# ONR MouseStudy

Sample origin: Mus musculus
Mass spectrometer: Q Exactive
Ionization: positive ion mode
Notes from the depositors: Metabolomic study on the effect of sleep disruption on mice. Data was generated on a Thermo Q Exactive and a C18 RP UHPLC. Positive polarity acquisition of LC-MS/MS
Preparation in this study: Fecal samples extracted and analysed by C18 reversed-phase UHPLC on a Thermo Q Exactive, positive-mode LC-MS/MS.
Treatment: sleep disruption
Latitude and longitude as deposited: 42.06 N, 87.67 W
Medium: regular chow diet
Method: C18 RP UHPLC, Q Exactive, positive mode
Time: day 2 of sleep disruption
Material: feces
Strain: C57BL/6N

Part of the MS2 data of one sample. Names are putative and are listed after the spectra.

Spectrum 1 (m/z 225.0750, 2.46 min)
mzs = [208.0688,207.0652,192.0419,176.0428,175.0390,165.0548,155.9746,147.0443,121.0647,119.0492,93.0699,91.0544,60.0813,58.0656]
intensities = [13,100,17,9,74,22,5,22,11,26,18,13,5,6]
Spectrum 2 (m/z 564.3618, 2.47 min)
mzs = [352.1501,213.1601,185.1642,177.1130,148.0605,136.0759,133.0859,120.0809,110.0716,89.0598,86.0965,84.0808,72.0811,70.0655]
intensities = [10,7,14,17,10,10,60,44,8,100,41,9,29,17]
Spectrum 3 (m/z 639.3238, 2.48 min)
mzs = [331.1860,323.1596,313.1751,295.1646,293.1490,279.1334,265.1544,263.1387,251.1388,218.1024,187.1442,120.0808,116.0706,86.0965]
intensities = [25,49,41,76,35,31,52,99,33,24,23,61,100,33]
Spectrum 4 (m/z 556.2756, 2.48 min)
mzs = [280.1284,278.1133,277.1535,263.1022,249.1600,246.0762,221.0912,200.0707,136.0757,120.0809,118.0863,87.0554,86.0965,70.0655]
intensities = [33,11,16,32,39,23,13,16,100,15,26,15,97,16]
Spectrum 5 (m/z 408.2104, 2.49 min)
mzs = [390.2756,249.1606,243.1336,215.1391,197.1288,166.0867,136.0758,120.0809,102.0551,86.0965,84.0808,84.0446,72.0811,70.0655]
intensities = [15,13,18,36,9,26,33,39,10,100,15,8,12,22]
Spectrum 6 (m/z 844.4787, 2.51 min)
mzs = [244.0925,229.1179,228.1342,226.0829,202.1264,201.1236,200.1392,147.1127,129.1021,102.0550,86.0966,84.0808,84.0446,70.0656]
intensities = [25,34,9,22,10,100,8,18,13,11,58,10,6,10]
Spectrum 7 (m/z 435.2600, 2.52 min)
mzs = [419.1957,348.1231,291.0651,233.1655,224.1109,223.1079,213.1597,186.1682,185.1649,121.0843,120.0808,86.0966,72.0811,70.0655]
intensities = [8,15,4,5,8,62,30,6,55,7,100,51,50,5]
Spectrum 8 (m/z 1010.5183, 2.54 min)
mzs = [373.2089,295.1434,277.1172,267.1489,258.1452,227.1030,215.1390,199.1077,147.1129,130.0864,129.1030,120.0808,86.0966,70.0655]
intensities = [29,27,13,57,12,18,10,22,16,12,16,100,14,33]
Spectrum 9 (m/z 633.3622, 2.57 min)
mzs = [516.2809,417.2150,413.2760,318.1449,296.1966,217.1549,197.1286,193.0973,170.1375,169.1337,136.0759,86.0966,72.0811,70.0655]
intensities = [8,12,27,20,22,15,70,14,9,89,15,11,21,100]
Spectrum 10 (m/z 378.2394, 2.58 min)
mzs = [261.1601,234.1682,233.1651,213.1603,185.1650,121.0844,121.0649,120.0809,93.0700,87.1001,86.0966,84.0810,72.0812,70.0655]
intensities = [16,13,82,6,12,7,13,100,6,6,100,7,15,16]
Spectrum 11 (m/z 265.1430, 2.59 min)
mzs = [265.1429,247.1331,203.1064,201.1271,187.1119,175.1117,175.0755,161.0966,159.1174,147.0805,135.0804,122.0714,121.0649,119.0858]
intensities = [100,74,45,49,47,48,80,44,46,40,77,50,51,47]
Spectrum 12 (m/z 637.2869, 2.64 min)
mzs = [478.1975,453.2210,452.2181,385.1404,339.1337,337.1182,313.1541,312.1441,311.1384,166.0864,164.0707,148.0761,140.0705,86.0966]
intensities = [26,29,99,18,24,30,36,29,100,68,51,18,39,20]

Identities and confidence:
1 (225.0750): Formula C11H12O5, ion [M+H]+. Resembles Sinapic acid (Oc1c(OC)cc(C=CC(=O)O)cc1OC) but not peak for peak; possibly an isomer. (Phenylpropanoids and polyketides > Cinnamic acids and derivatives).
Peaks: m/z 91.0544 C7H7+; m/z 93.0699 C7H9+; m/z 119.0492 C8H7O+; m/z 147.0443 C9H7O2+; m/z 165.0548 C9H9O3+; m/z 175.0390 C10H7O3+; m/z 192.0419 C10H8O4+•; m/z 207.0652 C11H11O4+
2 (564.3618): Ion formula C24H54NO13+; adduct and structure open. Likely class: Organooxygen compounds.
Peaks: m/z 89.0598 C4H9O2+; m/z 133.0859 C6H13O3+; m/z 177.1130 C8H17O4+
3 (639.3238): C30H47N4O11+; most likely C30H46N4O11 as [M+H]+. No structure assigned. Likely class: Carboxylic acids and derivatives.
Structure candidates for C30H46N4O11 [M+H]+, most likely first: CC(C)CC(NC(=O)C(NCC(=O)C(O)C(O)C(O)CO)C(C)O)C(=O)NC(Cc1ccccc1)C(=O)N1CCCC1C(=O)O (in silico) 0.18; other 0.82
Peaks: m/z 86.0965 C5H12N+; m/z 116.0706 C5H10NO2+; m/z 120.0808 C8H10N+; m/z 187.1442 C9H19N2O2+; m/z 218.1024 C9H16NO5+; m/z 251.1388 C13H19N2O3+; m/z 263.1387 C14H19N2O3+; m/z 265.1544 C14H21N2O3+; m/z 279.1334 C14H19N2O4+; m/z 293.1490 C15H21N2O4+; m/z 295.1646 C15H23N2O4+; m/z 313.1751 C15H25N2O5+; m/z 323.1596 C16H23N2O5+; m/z 331.1860 C15H27N2O6+
4 (556.2756): C28H38N5O7+; most likely C28H37N5O7 as [M+H]+. No structure assigned. Likely class: Polypeptides. (p = 0.98).
Structure candidates for C28H37N5O7 [M+H]+, most likely first: CCC(C)C(N)C(=O)NC(Cc1ccc(O)cc1)C(=O)NC(CC(N)=O)C(=O)NC(Cc1ccccc1)C(=O)O (in silico) 0.12; other 0.88
Peaks: m/z 70.0655 C4H8N+; m/z 86.0965 C5H12N+; m/z 87.0554 C3H7N2O+; m/z 118.0863 C5H12NO2+; m/z 120.0809 C8H10N+; m/z 136.0757 C8H10NO+; m/z 200.0707 C12H10NO2+; m/z 249.1600 C14H21N2O2+; m/z 263.1022 C13H15N2O4+; m/z 278.1133 C13H16N3O4+; m/z 280.1284 C13H18N3O4+
5 (408.2104): Best formula C20H29N3O6 as [M+H]+; not identified further.
Peaks: m/z 70.0655 C4H8N+; m/z 72.0811 C4H10N+; m/z 84.0446 C4H6NO+; m/z 84.0808 C5H10N+; m/z 86.0965 C5H12N+; m/z 102.0551 C4H8NO2+; m/z 120.0809 C8H10N+; m/z 136.0758 C8H10NO+; m/z 166.0867 C9H12NO2+; m/z 197.1288 C10H17N2O2+; m/z 215.1391 C10H19N2O3+; m/z 243.1336 C11H19N2O4+; m/z 249.1606 C14H21N2O2+
6 (844.4787): C37H66N9O13+; most likely C37H65N9O13 as [M+H]+. No structure assigned.
Peaks: m/z 70.0656 C4H8N+; m/z 84.0446 C4H6NO+; m/z 84.0808 C5H10N+; m/z 86.0966 C5H12N+; m/z 102.0550 C4H8NO2+; m/z 129.1021 C6H13N2O+; m/z 147.1127 C6H15N2O2+; m/z 200.1392 C9H18N3O2+; m/z 201.1236 C9H17N2O3+; m/z 228.1342 C10H18N3O3+; m/z 229.1179 C10H17N2O4+
7 (435.2600): C22H35N4O5+; most likely C22H34N4O5 as [M+H]+. No structure assigned. (p = 1.00).
Structure candidates for C22H34N4O5 [M+H]+, most likely first: CC(C)CC(NC(=O)C(N)C(C)C)C(=O)NC(Cc1ccccc1)C(=O)NCC(=O)O (in silico) 0.12; CCC(C)C(NC(=O)C(N)C(C)C)C(=O)NC(Cc1ccccc1)C(=O)NCC(=O)O (in silico) 0.03; other 0.85
Peaks: m/z 70.0655 C4H8N+; m/z 72.0811 C4H10N+; m/z 86.0966 C5H12N+; m/z 120.0808 C8H10N+; m/z 185.1649 C10H21N2O+; m/z 213.1597 C11H21N2O2+; m/z 223.1079 C11H15N2O3+; m/z 233.1655 C14H21N2O+
8 (1010.5183): Ion formula C49H72N9O14+; adduct and structure open. (p = 0.92).
Peaks: m/z 70.0655 C4H8N+; m/z 86.0966 C5H12N+; m/z 120.0808 C8H10N+; m/z 129.1030 C6H13N2O+; m/z 130.0864 C6H12NO2+; m/z 147.1129 C6H15N2O2+; m/z 199.1077 C9H15N2O3+; m/z 215.1390 C10H19N2O3+; m/z 267.1489 C17H19N2O+
9 (633.3622): C31H49N6O8+; most likely C31H48N6O8 as [M+H]+. No structure assigned. Likely class: Polypeptides.
Structure candidates for C31H48N6O8 [M+H]+, most likely first: CC(C)C(NC(=O)C(NC(=O)C(NC(=O)C1CCCN1C(=O)C(Cc1ccc(O)cc1)NC(=O)CN)C(C)C)C(C)C)C(=O)O (in silico) 0.22; other 0.78
Peaks: m/z 70.0655 C4H8N+; m/z 72.0811 C4H10N+; m/z 86.0966 C5H12N+; m/z 136.0759 C8H10NO+; m/z 169.1337 C9H17N2O+; m/z 193.0973 C10H13N2O2+; m/z 197.1286 C10H17N2O2+; m/z 217.1549 C10H21N2O3+; m/z 296.1966 C15H26N3O3+; m/z 318.1449 C16H20N3O4+; m/z 413.2760 C20H37N4O5+; m/z 417.2150 C21H29N4O5+; m/z 516.2809 C26H38N5O6+
10 (378.2394): C20H32N3O4+; most likely C20H31N3O4 as [M+H]+. No structure assigned.
Structure candidates for C20H31N3O4 [M+H]+, most likely first: Ile-Phe-Val, CCC(C)C(N)C(=O)NC(Cc1ccccc1)C(=O)NC(C(=O)O)C(C)C 0.23; Leu-Phe-Val, CC(C)CC(N)C(=O)NC(Cc1ccccc1)C(=O)NC(C(=O)O)C(C)C 0.05; Leu-Val-Phe, CC(C)CC(N)C(=O)NC(C(=O)NC(Cc1ccccc1)C(=O)O)C(C)C 0.04; other 0.68
Peaks: m/z 70.0655 C4H8N+; m/z 72.0812 C4H10N+; m/z 84.0810 C5H10N+; m/z 86.0966 C5H12N+; m/z 93.0700 C7H9+; m/z 120.0809 C8H10N+; m/z 121.0649 C8H9O+; m/z 185.1650 C10H21N2O+; m/z 213.1603 C11H21N2O2+; m/z 233.1651 C14H21N2O+; m/z 261.1601 C15H21N2O2+
11 (265.1430): Ion formula C15H21O4+; adduct and structure open. (p = 1.00).
Peaks: m/z 119.0858 C9H11+; m/z 121.0649 C8H9O+; m/z 135.0804 C9H11O+; m/z 147.0805 C10H11O+; m/z 159.1174 C12H15+; m/z 161.0966 C11H13O+; m/z 175.0755 C11H11O2+; m/z 175.1117 C12H15O+; m/z 187.1119 C13H15O+; m/z 201.1271 C14H17O+; m/z 203.1064 C13H15O2+; m/z 247.1331 C15H19O3+; m/z 265.1429 C15H21O4+ precursor
12 (637.2869): C33H41N4O9+; most likely C33H40N4O9 as [M+H]+. No structure assigned. (p = 0.91).
Structure candidates for C33H40N4O9 [M+H]+, most likely first: CC1=C(CCC(=O)O)C(=Cc2[nH]c(CC3NC(=O)C(C(O)CO)=C3C)c(C)c2CCC(=O)O)N=C1C=C1NC(=O)C(C)=C1CCO (in silico) 0.06; Cc1c(C=O)[nH]c(Cc2[nH]c3c(c2C)C(=O)C(C(=O)O)C3c2[nH]c(CC3NC(=O)C(CO)C3C)c(C)c2CCC(=O)O)c1CCO (in silico) 0.04; other 0.90
Peaks: m/z 86.0966 C5H12N+; m/z 140.0705 C7H10NO2+; m/z 148.0761 C9H10NO+; m/z 164.0707 C9H10NO2+; m/z 166.0864 C9H12NO2+; m/z 311.1384 C18H19N2O3+; m/z 313.1541 C18H21N2O3+; m/z 337.1182 C19H17N2O4+; m/z 339.1337 C19H19N2O4+; m/z 385.1404 C20H21N2O6+; m/z 452.2181 C25H30N3O5+; m/z 478.1975 C26H28N3O6+
